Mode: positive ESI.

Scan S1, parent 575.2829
70.0656	100	C4H8N+
74.0288	4
112.0084	4
115.0866	7	C5H11N2O+
120.0811	31	C8H10N+
126.0558	5	C6H8NO2+
143.0933	5	C5H11N4O+
200.9097	5
217.1340	18	C13H17N2O+
441.3583	5
Annotation?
Likely formula C27H38N6O8 ([M+H]+, ion C27H39N6O8+). Estimated probability 0.94. Elutes at 148 s.

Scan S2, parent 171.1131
55.0548	4	C4H7+ (loss of C4H8N2O2)
69.0702	3
72.0448	5	C3H6NO+ (loss of C5H9NO)
72.0812	100	C4H10N+ (loss of C4H5NO2)
86.0965	7	C5H12N+ (loss of C3H3NO2)
89.0709	3
98.0965	30	C6H12N+ (loss of C2H3NO2)
100.0758	9	C5H10NO+ (loss of C3H5NO)
126.0914	31	C7H12NO+ (loss of CH3NO)
143.1181	25	C7H15N2O+ (loss of CO)
171.1130	56	precursor
Which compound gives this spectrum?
The ion is C8H15N2O2+. Likely class: Carboxylic acids and derivatives. Estimated probability 1.00. Elutes at 142 s.

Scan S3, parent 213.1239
68.0498	5	C4H6N+ (loss of C6H11NO3)
70.0654	6	C4H8N+ (loss of C6H9NO3)
72.0812	85	C4H10N+ (loss of C6H7NO3)
86.0602	14	C4H8NO+ (loss of C6H9NO2)
114.0551	16	C5H8NO2+ (loss of C5H9NO)
122.0966	5	C8H12N+ (loss of C2H5NO3)
130.9631	10
139.1229	8	C8H15N2+ (loss of C2H2O3)
148.9734	4
167.1181	13	C9H15N2O+ (loss of CH2O2)
185.1288	10	C9H17N2O2+ (loss of CO)
189.9765	6
195.1132	6	C10H15N2O2+ (loss of H2O)
213.1237	100	precursor
Best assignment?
The ion is C10H17N2O3+. Estimated probability 1.00. Elutes at 147 s.

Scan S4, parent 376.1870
70.0655	100	C4H8N+
86.0964	2
91.8895	3
116.0706	23	C5H10NO2+
136.0758	19	C8H10NO+
233.1288	65	C13H17N2O2+ (loss of C6H9NO3)
261.1234	24	C14H17N2O3+ (loss of C5H9NO2)
279.1346	5	C14H19N2O4+ (loss of C5H7NO)
Best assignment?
Likely formula C19H25N3O5 ([M+H]+, ion C19H26N3O5+). Estimated probability 0.99. Elutes at 145 s.
Ranked candidates for C19H25N3O5 [M+H]+: Pro-Tyr-Pro, O=C(NC(Cc1ccc(O)cc1)C(=O)N1CCCC1C(=O)O)C1CCCN1, p=0.46; Tyr-Pro-Pro, NC(Cc1ccc(O)cc1)C(=O)N1CCCC1C(=O)N1CCCC1C(=O)O, p=0.06; something else, p=0.48

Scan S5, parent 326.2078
69.0703	2
70.0655	100	C4H8N+
86.0966	15	C5H12N+
98.0602	7	C5H8NO+
116.0706	7	C5H10NO2+
126.0552	8	C6H8NO2+
129.1025	3
183.1495	15	C10H19N2O+ (loss of C6H9NO3)
195.1126	2
211.1442	6	C11H19N2O2+ (loss of C5H9NO2)
213.1241	4	C10H17N2O3+ (loss of C6H11NO)
229.1550	56	C11H21N2O3+ (loss of C5H7NO)
326.2080	34	precursor
Annotation?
Likely formula C16H27N3O4 ([M+H]+, ion C16H28N3O4+). Estimated probability 0.97. Elutes at 143 s.
Ranked candidates for C16H27N3O4 [M+H]+: Pro-Ile-Pro, CCC(C)C(NC(=O)C1CCCN1)C(=O)N1CCCC1C(=O)O, p=0.12; Ile-Pro-Pro, CCC(C)C(N)C(=O)N1CCCC1C(=O)N1CCCC1C(=O)O, p=0.08; Pro-Leu-Pro, CC(C)CC(NC(=O)C1CCCN1)C(=O)N1CCCC1C(=O)O, p=0.07; something else, p=0.73

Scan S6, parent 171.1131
55.0548	4	C4H7+ (loss of C4H8N2O2)
69.0703	9	C5H9+ (loss of C3H6N2O2)
72.0447	5	C3H6NO+ (loss of C5H9NO)
72.0811	100	C4H10N+ (loss of C4H5NO2)
75.0555	3
86.0966	30	C5H12N+ (loss of C3H3NO2)
89.0711	4
97.0649	9	C6H9O+ (loss of C2H6N2O)
98.0965	38	C6H12N+ (loss of C2H3NO2)
100.0757	9	C5H10NO+ (loss of C3H5NO)
114.0914	6	C6H12NO+ (loss of C2H3NO)
126.0915	37	C7H12NO+ (loss of CH3NO)
143.1181	29	C7H15N2O+ (loss of CO)
171.1130	78	precursor
What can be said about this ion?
The ion is C8H15N2O2+. Likely class: Carboxylic acids and derivatives. Estimated probability 1.00. Elutes at 147 s.

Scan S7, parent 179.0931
68.0499	5	C4H6N+ (loss of C4H5N3O)
69.0452	6	C3H5N2+ (loss of C5H6N2O)
95.0605	25	C5H7N2+ (loss of C3H4N2O)
96.0558	3
110.0714	4	C5H8N3+ (loss of C3H3NO)
120.0558	6	C6H6N3+ (loss of C2H5NO)
137.0824	100	C6H9N4+ (loss of C2H2O)
138.0662	3
179.0935	14	precursor
Annotation?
The ion is C8H11N4O+. Estimated probability 1.00. Elutes at 143 s.

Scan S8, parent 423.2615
70.0655	67	C4H8N+
86.0602	8	C4H8NO+
86.0966	5	C5H12N+
116.0707	19	C5H10NO2+
120.0810	5	C8H10N+
129.1024	4
173.0918	3
183.1494	11	C10H19N2O+
201.0871	2
211.1437	5	C11H19N2O2+
213.1237	100	C10H17N2O3+
310.1780	3
Identity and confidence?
Likely formula C21H34N4O5 ([M+H]+, ion C21H35N4O5+). Estimated probability 0.97. Elutes at 144 s.
Ranked candidates for C21H34N4O5 [M+H]+: CC(C)CC(NC(=O)C1CCCN1)C(=O)N1CCCC1C(=O)N1CCCC1C(=O)O (in silico), p=0.07; CCC(C)C(NC(=O)C1CCCN1)C(=O)N1CCCC1C(=O)N1CCCC1C(=O)O (in silico), p=0.06; something else, p=0.87

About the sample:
Source given for the study: 818|Bacteroides thetaiotaomicron
Acquired on: Q Exactive
Treatment: Beef extract
Method: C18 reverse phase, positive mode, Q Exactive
Medium: PSB
Extract: C18 SPE, methanol-water (1:1)
Time: 72 h
Title: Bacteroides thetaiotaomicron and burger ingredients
